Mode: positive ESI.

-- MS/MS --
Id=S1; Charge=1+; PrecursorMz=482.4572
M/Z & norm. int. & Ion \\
69.0710 & 3 &  \\
83.0862 & 13 & C6H11+ \\
95.0863 & 8 & C7H11+ \\
97.1018 & 11 & C7H13+ \\
109.1021 & 6 & C8H13+ \\
111.1176 & 4 &  \\
121.1013 & 4 & C9H13+ \\
135.1174 & 6 & C10H15+ \\
237.2214 & 54 & C16H29O+ \\
254.2482 & 100 & C16H32NO+ \\
272.2591 & 31 & C16H34NO2+ \\
480.5504 & 6 &  \\
Assignment: C30H60NO3+; most likely C30H59NO3 as [M+H]+. No structure assigned. Class: Fatty Acyls. It comes off at 1268 s.

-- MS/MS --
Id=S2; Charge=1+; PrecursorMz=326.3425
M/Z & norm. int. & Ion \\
74.0606 & 12 & C3H8NO+ \\
85.1019 & 1 & C6H13+ \\
284.3314 & 3 & C19H42N+ \\
326.3421 & 100 & C21H44NO+ precursor \\
Assignment: Composition C21H44NO+; not identified further. It comes off at 1110 s.

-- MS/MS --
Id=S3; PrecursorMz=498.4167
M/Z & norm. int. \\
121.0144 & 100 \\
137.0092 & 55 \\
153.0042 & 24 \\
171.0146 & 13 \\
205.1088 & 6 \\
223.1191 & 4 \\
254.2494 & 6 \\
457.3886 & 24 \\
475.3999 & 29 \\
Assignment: No annotation. It comes off at 1159 s.

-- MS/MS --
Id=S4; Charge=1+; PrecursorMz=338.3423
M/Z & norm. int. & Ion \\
69.0709 & 5 & C5H9+ \\
81.0707 & 7 & C6H9+ \\
83.0864 & 14 & C6H11+ \\
95.0859 & 8 & C7H11+ \\
97.1020 & 12 & C7H13+ \\
100.0765 & 7 & C5H10NO+ \\
109.1023 & 5 & C8H13+ \\
111.1180 & 6 & C8H15+ \\
135.1178 & 4 & C10H15+ \\
149.1333 & 5 & C11H17+ \\
240.2339 & 3 &  \\
303.3057 & 8 & C22H39+ \\
321.3155 & 20 & C22H41O+ \\
338.3418 & 100 & C22H44NO+ precursor \\
Assignment: Level 3: C22H43NO | [M+H]+ | FA 22:1 amide or isomer. It comes off at 1068 s.

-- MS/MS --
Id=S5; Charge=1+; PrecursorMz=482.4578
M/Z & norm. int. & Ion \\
69.0706 & 5 & C5H9+ \\
81.0705 & 7 & C6H9+ \\
83.0863 & 17 & C6H11+ \\
95.0863 & 10 & C7H11+ \\
97.1019 & 15 & C7H13+ \\
100.0763 & 6 & C5H10NO+ \\
109.1018 & 6 & C8H13+ \\
121.1019 & 7 & C9H13+ \\
135.1173 & 7 & C10H15+ \\
211.2058 & 6 & C14H27O+ \\
219.2110 & 9 & C16H27+ \\
237.2216 & 55 & C16H29O+ \\
254.2481 & 100 & C16H32NO+ \\
272.2587 & 31 & C16H34NO2+ \\
Assignment: C30H60NO3+; most likely C30H59NO3 as [M+H]+. No structure assigned. Class: Fatty Acyls. It comes off at 1250 s.

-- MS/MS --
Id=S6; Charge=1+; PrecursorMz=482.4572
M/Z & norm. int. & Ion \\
69.0704 & 4 &  \\
83.0860 & 16 & C6H11+ \\
95.0864 & 9 & C7H11+ \\
97.1017 & 14 & C7H13+ \\
109.1015 & 6 & C8H13+ \\
114.0917 & 6 & C6H12NO+ \\
135.1172 & 6 & C10H15+ \\
149.1335 & 4 & C11H17+ \\
237.2221 & 63 & C16H29O+ \\
254.2487 & 100 & C16H32NO+ \\
272.2591 & 37 & C16H34NO2+ \\
Assignment: C30H60NO3+; most likely C30H59NO3 as [M+H]+. No structure assigned. Class: Fatty Acyls. It comes off at 1267 s.

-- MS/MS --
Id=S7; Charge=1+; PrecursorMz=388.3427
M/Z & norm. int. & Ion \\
101.0605 & 46 & C5H9O2+ \\
111.0448 & 34 & C6H7O2+ \\
113.1330 & 3 &  \\
129.0553 & 100 & C6H9O3+ \\
147.0660 & 37 & C6H11O4+ \\
149.0243 & 4 &  \\
241.1811 & 17 &  \\
259.1909 & 18 & C14H27O4+ \\
371.3149 & 8 & C22H43O4+ \\
Assignment: Composition C22H46NO4+; not identified further. Class: Fatty Acyls. It comes off at 1062 s.

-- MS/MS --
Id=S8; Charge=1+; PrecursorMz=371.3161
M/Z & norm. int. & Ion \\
73.0473 & 8 &  \\
101.0604 & 52 & C5H9O2+ \\
111.0448 & 38 & C6H7O2+ \\
129.0552 & 100 & C6H9O3+ \\
147.0658 & 24 & C6H11O4+ \\
241.1807 & 6 & C14H25O3+ \\
266.9993 & 4 &  \\
268.9803 & 1 &  \\
285.0112 & 3 &  \\
355.0703 & 8 &  \\
Assignment: [M+H]+ of C22H42O4. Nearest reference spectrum Di(2-ethylhexyl) adipate, CCCCC(CC)COC(=O)CCCCC(=O)OCC(CC)CCCC; the fit is partial, so an isomer is as likely. It comes off at 1061 s.

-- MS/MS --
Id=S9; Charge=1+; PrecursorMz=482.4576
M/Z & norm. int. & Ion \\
83.0864 & 15 & C6H11+ \\
95.0859 & 8 & C7H11+ \\
97.1019 & 11 & C7H13+ \\
109.1018 & 5 & C8H13+ \\
121.1017 & 6 & C9H13+ \\
135.1176 & 6 & C10H15+ \\
149.1335 & 5 & C11H17+ \\
219.2111 & 8 & C16H27+ \\
237.2220 & 62 & C16H29O+ \\
254.2485 & 100 & C16H32NO+ \\
272.2594 & 38 & C16H34NO2+ \\
Assignment: C30H60NO3+; most likely C30H59NO3 as [M+H]+. No structure assigned. Class: Fatty Acyls. It comes off at 1265 s.

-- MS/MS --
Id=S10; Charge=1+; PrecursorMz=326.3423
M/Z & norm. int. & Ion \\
74.0607 & 13 & C3H8NO+ \\
85.1019 & 1 & C6H13+ \\
284.3316 & 3 & C19H42N+ \\
326.3418 & 100 & C21H44NO+ precursor \\
Assignment: Composition C21H44NO+; not identified further. It comes off at 1124 s.

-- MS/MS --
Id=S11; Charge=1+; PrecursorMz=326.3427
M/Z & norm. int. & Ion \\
74.0607 & 11 & C3H8NO+ \\
85.1020 & 1 & C6H13+ \\
284.3316 & 2 & C19H42N+ \\
326.3419 & 100 & C21H44NO+ precursor \\
Assignment: Composition C21H44NO+; not identified further. It comes off at 1125 s.

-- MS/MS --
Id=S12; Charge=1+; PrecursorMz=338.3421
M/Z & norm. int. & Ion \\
69.0703 & 4 & C5H9+ \\
81.0707 & 6 & C6H9+ \\
83.0862 & 11 & C6H11+ \\
86.0609 & 4 & C4H8NO+ \\
95.0862 & 8 & C7H11+ \\
97.1020 & 13 & C7H13+ \\
109.1019 & 6 & C8H13+ \\
121.1017 & 6 & C9H13+ \\
135.1173 & 5 & C10H15+ \\
149.1333 & 4 & C11H17+ \\
170.1548 & 3 & C10H20NO+ \\
303.3050 & 8 & C22H39+ \\
321.3152 & 21 & C22H41O+ \\
338.3415 & 100 & C22H44NO+ precursor \\
Assignment: C22H44NO+; most likely C22H43NO as [M+H]+. No structure assigned. Class: Fatty Acyls. It comes off at 1066 s.

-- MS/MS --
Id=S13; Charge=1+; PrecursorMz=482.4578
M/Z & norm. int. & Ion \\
81.0705 & 6 & C6H9+ \\
83.0863 & 16 & C6H11+ \\
95.0860 & 8 & C7H11+ \\
97.1019 & 14 & C7H13+ \\
100.0761 & 5 & C5H10NO+ \\
109.1015 & 6 & C8H13+ \\
111.1174 & 6 & C8H15+ \\
121.1016 & 6 & C9H13+ \\
135.1176 & 7 & C10H15+ \\
211.2060 & 6 & C14H27O+ \\
219.2109 & 8 & C16H27+ \\
237.2214 & 55 & C16H29O+ \\
254.2480 & 100 & C16H32NO+ \\
272.2586 & 31 & C16H34NO2+ \\
Assignment: C30H60NO3+; most likely C30H59NO3 as [M+H]+. No structure assigned. Class: Fatty Acyls. It comes off at 1249 s.

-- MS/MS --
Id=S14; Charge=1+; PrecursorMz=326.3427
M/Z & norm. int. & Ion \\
74.0606 & 11 & C3H8NO+ \\
85.1018 & 1 & C6H13+ \\
284.3315 & 3 & C19H42N+ \\
326.3419 & 100 & C21H44NO+ precursor \\
Assignment: Composition C21H44NO+; not identified further. It comes off at 1127 s.

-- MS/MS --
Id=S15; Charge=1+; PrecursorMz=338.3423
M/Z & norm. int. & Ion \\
69.0701 & 5 & C5H9+ \\
83.0861 & 11 & C6H11+ \\
97.1018 & 11 & C7H13+ \\
109.1023 & 6 & C8H13+ \\
121.1030 & 6 &  \\
338.3419 & 100 & C22H44NO+ precursor \\
Assignment: Composition C22H44NO+; not identified further. It comes off at 1038 s.

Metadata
Instrument: impact II
Run type: blank
Data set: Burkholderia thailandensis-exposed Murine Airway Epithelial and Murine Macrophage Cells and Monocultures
